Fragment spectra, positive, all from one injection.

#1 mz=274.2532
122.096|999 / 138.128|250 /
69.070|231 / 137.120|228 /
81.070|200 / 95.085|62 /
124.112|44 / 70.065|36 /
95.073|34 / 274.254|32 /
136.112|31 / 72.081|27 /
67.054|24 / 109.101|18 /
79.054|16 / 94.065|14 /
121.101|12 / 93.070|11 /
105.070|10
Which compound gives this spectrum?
Likely formula C19H31N ([M+H]+, ion C19H32N+). Eluted at 9.4 min.
Peaks: 69.070 C5H9+; 81.070 C6H9+; 95.085 C7H11+; 122.096 C8H12N+; 124.112 C8H14N+; 138.128 C9H16N+; 274.254 C19H32N+ precursor

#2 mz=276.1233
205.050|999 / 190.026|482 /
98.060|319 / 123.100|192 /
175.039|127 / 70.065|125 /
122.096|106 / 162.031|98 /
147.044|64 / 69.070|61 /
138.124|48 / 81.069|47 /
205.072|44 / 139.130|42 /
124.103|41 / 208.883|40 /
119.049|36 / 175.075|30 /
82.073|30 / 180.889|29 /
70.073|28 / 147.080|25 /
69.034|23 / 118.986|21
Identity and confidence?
Likely formula C15H17NO4 ([M+H]+, ion C15H18NO4+). Eluted at 9.4 min.
Peaks: 69.070 C5H9+; 70.065 C4H8N+; 81.069 C6H9+; 98.060 C5H8NO+; 122.096 C8H12N+; 147.044 C9H7O2+; 175.039 C10H7O3+; 190.026 C10H6O4+•; 205.050 C11H9O4+ loss of C4H9N
Chance of each structure for C15H17NO4 [M+H]+: COc1cc2c(cc1C=CC(=O)N1CCCC1)OCO2: 49%; COc1cc(C=CC(=O)N2CCCC2)cc2c1OCO2: 5%; something else: 46%

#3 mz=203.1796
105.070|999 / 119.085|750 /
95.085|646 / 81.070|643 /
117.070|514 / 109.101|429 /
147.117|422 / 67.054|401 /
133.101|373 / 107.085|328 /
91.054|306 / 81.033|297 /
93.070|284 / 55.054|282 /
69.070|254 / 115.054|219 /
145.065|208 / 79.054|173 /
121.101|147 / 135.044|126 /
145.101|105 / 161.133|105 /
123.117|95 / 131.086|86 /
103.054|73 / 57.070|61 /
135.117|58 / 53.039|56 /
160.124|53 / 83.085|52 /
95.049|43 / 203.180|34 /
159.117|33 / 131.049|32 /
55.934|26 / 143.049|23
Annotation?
The ion is C15H23+. Eluted at 9.4 min.
Peaks: 53.039 C4H5+; 55.054 C4H7+; 57.070 C4H9+; 67.054 C5H7+; 69.070 C5H9+; 79.054 C6H7+; 81.070 C6H9+; 83.085 C6H11+; 91.054 C7H7+; 93.070 C7H9+; 95.085 C7H11+; 103.054 C8H7+; 105.070 C8H9+ loss of C7H14; 107.085 C8H11+ loss of C7H12; 109.101 C8H13+ loss of C7H10; 117.070 C9H9+ loss of C6H14; 119.085 C9H11+ loss of C6H12; 121.101 C9H13+ loss of C6H10; 123.117 C9H15+ loss of C6H8; 131.086 C10H11+ loss of C5H12; 133.101 C10H13+ loss of C5H10; 135.117 C10H15+ loss of C5H8; 145.101 C11H13+ loss of C4H10; 147.117 C11H15+ loss of C4H8; 161.133 C12H17+ loss of C3H6; 203.180 C15H23+ precursor

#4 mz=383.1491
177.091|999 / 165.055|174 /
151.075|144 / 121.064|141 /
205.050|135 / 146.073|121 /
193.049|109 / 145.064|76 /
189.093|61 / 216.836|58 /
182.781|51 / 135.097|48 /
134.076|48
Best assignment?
Best ion formula, uncertain: C22H23O6+. Eluted at 9.4 min.
Peaks: 121.064 C8H9O+; 145.064 C10H9O+; 146.073 C10H10O+•; 151.075 C9H11O2+; 165.055 C9H9O3+; 177.091 C11H13O2+; 193.049 C10H9O4+; 205.050 C11H9O4+

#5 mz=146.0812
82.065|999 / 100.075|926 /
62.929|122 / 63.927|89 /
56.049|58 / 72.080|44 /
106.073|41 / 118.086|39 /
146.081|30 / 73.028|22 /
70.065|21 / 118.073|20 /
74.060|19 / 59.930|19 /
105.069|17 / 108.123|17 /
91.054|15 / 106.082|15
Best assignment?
Likely formula C6H11NO3 ([M+H]+, ion C6H12NO3+). Eluted at 9.4 min.
Peaks: 56.049 C3H6N+ loss of C3H6O3; 72.080 C4H10N+ loss of C2H2O3; 82.065 C5H8N+ loss of CH2O2 + H2O; 100.075 C5H10NO+ loss of CH2O2; 146.081 C6H12NO3+ precursor
Chance of each structure for C6H11NO3 [M+H]+: CN1CC(O)CC1C(=O)O: 37%; O=C(O)C1CCC(O)CN1: 7%; (4-hydroxy-1-methylpyrrolidin-2-yl) formate, CN1CC(O)CC1OC=O: 4%; something else: 52%

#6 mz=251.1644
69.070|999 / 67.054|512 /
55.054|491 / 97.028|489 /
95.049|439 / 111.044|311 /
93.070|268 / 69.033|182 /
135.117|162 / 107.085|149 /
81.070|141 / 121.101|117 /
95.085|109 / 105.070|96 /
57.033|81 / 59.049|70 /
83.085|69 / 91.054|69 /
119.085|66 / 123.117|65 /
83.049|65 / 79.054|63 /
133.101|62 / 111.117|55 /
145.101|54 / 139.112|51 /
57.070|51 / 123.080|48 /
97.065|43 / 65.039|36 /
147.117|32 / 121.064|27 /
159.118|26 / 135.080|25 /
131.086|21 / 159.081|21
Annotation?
The ion is C15H23O3+. Eluted at 9.5 min.
Peaks: 55.054 C4H7+; 57.033 C3H5O+; 57.070 C4H9+; 59.049 C3H7O+; 67.054 C5H7+; 69.033 C4H5O+; 69.070 C5H9+; 79.054 C6H7+; 81.070 C6H9+; 83.049 C5H7O+; 83.085 C6H11+; 91.054 C7H7+; 93.070 C7H9+; 95.049 C6H7O+; 95.085 C7H11+; 97.028 C5H5O2+; 97.065 C6H9O+; 105.070 C8H9+; 107.085 C8H11+; 111.044 C6H7O2+; 111.117 C8H15+; 119.085 C9H11+; 121.101 C9H13+; 123.080 C8H11O+; 123.117 C9H15+; 133.101 C10H13+; 135.117 C10H15+; 139.112 C9H15O+; 145.101 C11H13+

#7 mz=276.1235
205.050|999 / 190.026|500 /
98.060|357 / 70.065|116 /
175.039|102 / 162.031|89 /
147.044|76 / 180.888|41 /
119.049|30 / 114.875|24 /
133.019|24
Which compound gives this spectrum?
Likely formula C15H17NO4 ([M+H]+, ion C15H18NO4+). Eluted at 9.5 min.
Peaks: 70.065 C4H8N+; 98.060 C5H8NO+; 147.044 C9H7O2+; 175.039 C10H7O3+; 190.026 C10H6O4+•; 205.050 C11H9O4+ loss of C4H9N
Chance of each structure for C15H17NO4 [M+H]+: COc1cc2c(cc1C=CC(=O)N1CCCC1)OCO2: 49%; COc1cc(C=CC(=O)N2CCCC2)cc2c1OCO2: 5%; something else: 46%

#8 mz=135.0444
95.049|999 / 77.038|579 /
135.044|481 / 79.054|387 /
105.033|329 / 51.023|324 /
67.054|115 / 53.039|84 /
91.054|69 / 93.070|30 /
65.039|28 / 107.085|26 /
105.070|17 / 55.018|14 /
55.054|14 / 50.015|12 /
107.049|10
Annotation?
The ion is C8H7O2+. Possibly formed in the source. Eluted at 9.5 min.
Peaks: 51.023 C4H3+ loss of C4H4O2; 53.039 C4H5+ loss of C4H2O2; 77.038 C6H5+ loss of C2H2O2; 79.054 C6H7+ loss of C2O2; 91.054 C7H7+ loss of CO2; 105.033 C7H5O+ loss of CH2O; 135.044 C8H7O2+ precursor

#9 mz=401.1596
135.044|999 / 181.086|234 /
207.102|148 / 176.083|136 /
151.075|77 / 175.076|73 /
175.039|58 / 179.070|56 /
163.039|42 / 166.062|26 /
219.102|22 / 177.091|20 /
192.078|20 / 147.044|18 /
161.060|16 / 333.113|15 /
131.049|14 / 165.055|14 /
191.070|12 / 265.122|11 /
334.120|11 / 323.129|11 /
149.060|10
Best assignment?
Likely formula C22H24O7 ([M+H]+, ion C22H25O7+). Class: Furanoid lignans. Eluted at 9.5 min.
Peaks: 135.044 C8H7O2+; 151.075 C9H11O2+; 163.039 C9H7O3+; 175.039 C10H7O3+; 175.076 C11H11O2+; 176.083 C11H12O2+•; 179.070 C10H11O3+; 181.086 C10H13O3+; 207.102 C12H15O3+
Chance of each structure for C22H24O7 [M+H]+: Isoyatein, COc1cc(CC2COC(=O)C2Cc2ccc3c(c2)OCO3)cc(OC)c1OC: 45%; COc1cc(C=C2C(Cc3ccc4c(c3)OCO4)COC2O)cc(OC)c1OC: 7%; something else: 48%

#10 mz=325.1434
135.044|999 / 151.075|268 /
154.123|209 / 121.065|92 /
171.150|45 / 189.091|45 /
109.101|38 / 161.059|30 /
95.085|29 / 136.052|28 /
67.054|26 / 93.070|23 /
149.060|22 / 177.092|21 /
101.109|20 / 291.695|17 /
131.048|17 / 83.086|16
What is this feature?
The ion is C20H21O4+. Eluted at 9.5 min.
Peaks: 121.065 C8H9O+; 135.044 C8H7O2+; 151.075 C9H11O2+; 189.091 C12H13O2+

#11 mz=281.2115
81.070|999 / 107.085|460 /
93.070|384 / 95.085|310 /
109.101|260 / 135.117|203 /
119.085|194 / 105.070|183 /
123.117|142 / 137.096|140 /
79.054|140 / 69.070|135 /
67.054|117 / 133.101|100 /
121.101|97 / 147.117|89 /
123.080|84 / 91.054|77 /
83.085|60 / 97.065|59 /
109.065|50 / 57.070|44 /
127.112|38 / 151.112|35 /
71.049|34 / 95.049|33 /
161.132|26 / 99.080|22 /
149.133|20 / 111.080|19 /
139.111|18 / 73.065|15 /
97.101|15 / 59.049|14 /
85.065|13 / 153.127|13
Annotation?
The ion is C17H29O3+. Eluted at 9.6 min.
Peaks: 57.070 C4H9+; 67.054 C5H7+; 69.070 C5H9+; 79.054 C6H7+; 81.070 C6H9+; 83.085 C6H11+; 91.054 C7H7+; 93.070 C7H9+; 95.085 C7H11+; 97.065 C6H9O+; 105.070 C8H9+; 107.085 C8H11+; 109.065 C7H9O+; 109.101 C8H13+; 119.085 C9H11+; 121.101 C9H13+; 123.080 C8H11O+; 123.117 C9H15+; 133.101 C10H13+; 135.117 C10H15+; 137.096 C9H13O+; 147.117 C11H15+

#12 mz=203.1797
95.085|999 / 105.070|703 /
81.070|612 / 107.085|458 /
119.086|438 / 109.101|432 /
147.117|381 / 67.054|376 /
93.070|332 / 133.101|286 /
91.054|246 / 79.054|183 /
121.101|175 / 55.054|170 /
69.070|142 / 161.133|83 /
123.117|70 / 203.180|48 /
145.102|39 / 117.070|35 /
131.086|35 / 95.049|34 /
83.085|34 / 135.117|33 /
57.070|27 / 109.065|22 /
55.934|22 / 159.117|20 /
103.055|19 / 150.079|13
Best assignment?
The ion is C15H23+. Eluted at 9.6 min.
Peaks: 55.054 C4H7+; 67.054 C5H7+; 69.070 C5H9+; 79.054 C6H7+; 81.070 C6H9+; 91.054 C7H7+; 93.070 C7H9+; 95.085 C7H11+; 105.070 C8H9+ loss of C7H14; 107.085 C8H11+ loss of C7H12; 109.101 C8H13+ loss of C7H10; 119.086 C9H11+ loss of C6H12; 121.101 C9H13+ loss of C6H10; 123.117 C9H15+ loss of C6H8; 133.101 C10H13+ loss of C5H10; 147.117 C11H15+ loss of C4H8; 161.133 C12H17+ loss of C3H6; 203.180 C15H23+ precursor

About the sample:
Organism: Piper
Acquired on: Orbitrap ID-X
Preparation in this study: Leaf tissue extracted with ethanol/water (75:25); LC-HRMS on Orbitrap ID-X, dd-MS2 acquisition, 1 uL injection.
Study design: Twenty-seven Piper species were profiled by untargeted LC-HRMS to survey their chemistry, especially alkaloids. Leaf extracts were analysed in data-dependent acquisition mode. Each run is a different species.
Material: leaf
Method: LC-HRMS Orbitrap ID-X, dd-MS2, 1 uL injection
Extract: ethanol/water 75:25
Title: Piper Plants LC-HRMS Screening
Keywords: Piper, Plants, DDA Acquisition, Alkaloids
